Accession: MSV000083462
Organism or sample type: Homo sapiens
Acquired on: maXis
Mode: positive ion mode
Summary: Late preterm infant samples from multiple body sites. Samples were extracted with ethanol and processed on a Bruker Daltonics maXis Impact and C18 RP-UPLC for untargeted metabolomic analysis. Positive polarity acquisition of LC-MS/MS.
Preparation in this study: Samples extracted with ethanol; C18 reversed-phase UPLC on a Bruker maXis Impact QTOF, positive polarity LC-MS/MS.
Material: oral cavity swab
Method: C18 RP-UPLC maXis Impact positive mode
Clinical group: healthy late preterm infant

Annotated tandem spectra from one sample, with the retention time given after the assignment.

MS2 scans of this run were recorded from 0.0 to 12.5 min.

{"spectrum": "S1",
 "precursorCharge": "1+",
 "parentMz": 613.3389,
 "peak_list": [[181.0469, 2], [227.0612, 1], [245.0708, 2], [263.0792, 4, "C10H15O8+"], [267.1556, 26], [268.1609, 18], [269.1620, 2], [281.0916, 1], [285.1292, 1], [301.0941, 10, "C13H17O8+"], [302.1003, 1], [319.1025, 22], [320.1093, 2], [337.1042, 2], [365.1324, 2, "C11H25O13+"], [366.1389, 4], [367.1696, 2], [367.2056, 2], [369.2271, 1], [611.2725, 1], [613.3396, 100, "C26H54NaO14+ (precursor)"]]}
Interpretation: C26H54O14, seen as [M+Na]+; assigned to HO-PEG13-OH, OCCOCCOCCOCCOCCOCCOCCOCCOCCOCCOCCOCCOCCO. Another ion of the same compound would help confirm this. Retention time: 3.41 min.

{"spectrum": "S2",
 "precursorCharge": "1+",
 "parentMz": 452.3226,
 "peak_list": [[89.0606, 27, "C4H9O2+"], [101.0967, 12, "C6H13O+"], [105.0341, 42, "C7H5O+"], [111.0431, 17, "C6H7O2+"], [145.1226, 41, "C8H17O2+"], [149.0591, 26, "C9H9O2+"], [155.0699, 100, "C8H11O3+"], [156.0740, 14], [157.0857, 39, "C8H13O3+"], [163.0264, 15], [163.1335, 49, "C8H19O3+"], [173.0808, 25, "C8H13O4+"], [181.0399, 17], [215.0221, 17], [217.1094, 26], [255.1588, 20], [261.1352, 11], [267.0565, 11], [295.0735, 59], [311.0417, 20], [317.1962, 30], [318.2024, 12]]}
Interpretation: Ion formula C22H46NO8+; adduct and structure open. Retention time: 6.67 min.

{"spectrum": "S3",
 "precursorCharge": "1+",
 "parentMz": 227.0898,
 "peak_list": [[95.0504, 8, "C6H7O+"], [105.0334, 26, "C7H5O+"], [108.0209, 5], [110.0343, 6], [123.0076, 9], [125.0603, 6, "C7H9O2+"], [138.0308, 7], [140.0459, 22], [149.0579, 20, "C9H9O2+"], [149.0963, 6, "C10H13O+"], [150.0622, 8], [153.0549, 21, "C8H9O3+"], [155.0706, 5, "C8H11O3+"], [171.0627, 5], [181.0483, 100, "C9H9O4+"], [207.1514, 5]]}
Interpretation: C11H15O5+; most likely C11H14O5 as [M+H]+. No structure assigned. Likely class: Organooxygen compounds. Retention time: 2.66 min.
Candidates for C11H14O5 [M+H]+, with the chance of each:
0.49 COc1cc(C(=O)CCO)cc(OC)c1O
0.04 3-hydroxy-1-(3-hydroxy-4,5-dimethoxyphenyl)propan-1-one, COc1cc(C(=O)CCO)cc(O)c1OC
0.47 something else

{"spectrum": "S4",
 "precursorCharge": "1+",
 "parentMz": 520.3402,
 "peak_list": [[86.0971, 3], [105.0346, 4, "C7H5O+"], [124.9995, 4], [149.0596, 36, "C9H9O2+"], [150.0647, 3], [184.0732, 100, "C5H15NO4P+"], [185.0762, 6], [193.0846, 3], [520.3463, 2]]}
Interpretation: Ion formula C26H51NO7P+; adduct and structure open. Likely class: Glycerophospholipids. Retention time: 6.21 min.

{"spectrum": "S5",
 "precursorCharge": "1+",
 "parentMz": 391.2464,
 "peak_list": [[105.0345, 13, "C7H5O+"], [149.0583, 10], [197.0141, 6], [215.0226, 10], [391.2467, 100, "C21H36NaO5+ (precursor)"]]}
Interpretation: Ion formula C21H36NaO5+; adduct and structure open. Another ion of the same compound would help confirm this. Retention time: 6.42 min.
